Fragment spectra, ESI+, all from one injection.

Scan(title=1, precursor_charge="1+", parent_mz=636.6267, peaks=[(123.039, 57), (163.077, 52), (193.087, 59), (236.250, 44), (250.253, 238), (251.126, 36), (251.256, 74), (252.268, 107), (264.268, 1000), (265.274, 91), (268.267, 43), (268.299, 110), (282.279, 247), (283.285, 48), (321.153, 41), (351.143, 46), (351.173, 36), (365.136, 36), (368.384, 51), (588.611, 40, "C40H78NO+"), (600.606, 39), (616.622, 38), (618.584, 39), (618.619, 40, "C41H80NO2+"), (633.542, 44), (634.139, 52), (634.401, 40)])
Call: Cer 18:1;O2/23:0, C41H81NO3, [M+H]+; ceramide by its class-specific fragments. Double-bond positions are not determined. RT = 624 s

Scan(title=2, precursor_charge="1+", parent_mz=369.3503, peaks=[(67.056, 85), (81.070, 217, "C6H9+"), (83.086, 101, "C6H11+"), (91.054, 123, "C7H7+"), (93.070, 241, "C7H9+"), (95.086, 535, "C7H11+"), (105.070, 292, "C8H9+"), (107.085, 271, "C8H11+"), (109.101, 559, "C8H13+"), (110.104, 80), (119.085, 262, "C9H11+"), (121.100, 166), (123.116, 178), (131.085, 131), (133.101, 390, "C10H13+"), (135.117, 417, "C10H15+"), (145.101, 127), (147.117, 1000, "C11H15+"), (148.121, 105), (149.132, 234), (159.116, 121), (161.132, 530), (175.148, 214), (187.149, 94, "C14H19+"), (201.164, 219, "C15H21+"), (215.181, 128, "C16H23+"), (217.194, 83), (369.350, 182, "C27H45+ (precursor)")])
Call: Composition C27H45+; not identified further. Likely class: Steroids and steroid derivatives. RT = 628 s

Scan(title=3, precursor_charge="1+", parent_mz=834.5973, peaks=[(86.097, 100, "C5H12N+"), (104.110, 31), (133.088, 35), (146.981, 138), (173.082, 37), (184.073, 1000), (185.075, 58), (201.166, 40), (262.059, 31), (486.267, 31), (575.499, 53), (577.267, 40), (647.503, 30), (648.502, 65, "C35H71NO7P+"), (649.503, 47), (721.471, 142, "C40H68NO8P+•"), (722.482, 31), (771.487, 67), (772.500, 53), (773.518, 113), (774.508, 62), (780.544, 160), (781.552, 68), (830.563, 108), (831.463, 37), (831.566, 144), (832.575, 203), (834.586, 113)])
Call: [M+H]+ of PC 40:6, C48H84NO8P. RT = 633 s

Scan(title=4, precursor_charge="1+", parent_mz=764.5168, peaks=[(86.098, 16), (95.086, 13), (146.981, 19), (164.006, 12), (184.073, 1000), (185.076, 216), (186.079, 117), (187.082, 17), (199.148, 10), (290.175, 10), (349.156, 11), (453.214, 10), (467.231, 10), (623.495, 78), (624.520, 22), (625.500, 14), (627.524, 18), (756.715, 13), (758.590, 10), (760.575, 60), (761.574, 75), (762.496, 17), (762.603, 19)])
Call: Composition C43H75NO8P+; not identified further. RT = 637 s

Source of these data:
Organism or sample type: Homo sapiens
Mass spectrometer: maXis
This injection: material: blood serum; clinical group: inflammatory bowel disease
Dataset: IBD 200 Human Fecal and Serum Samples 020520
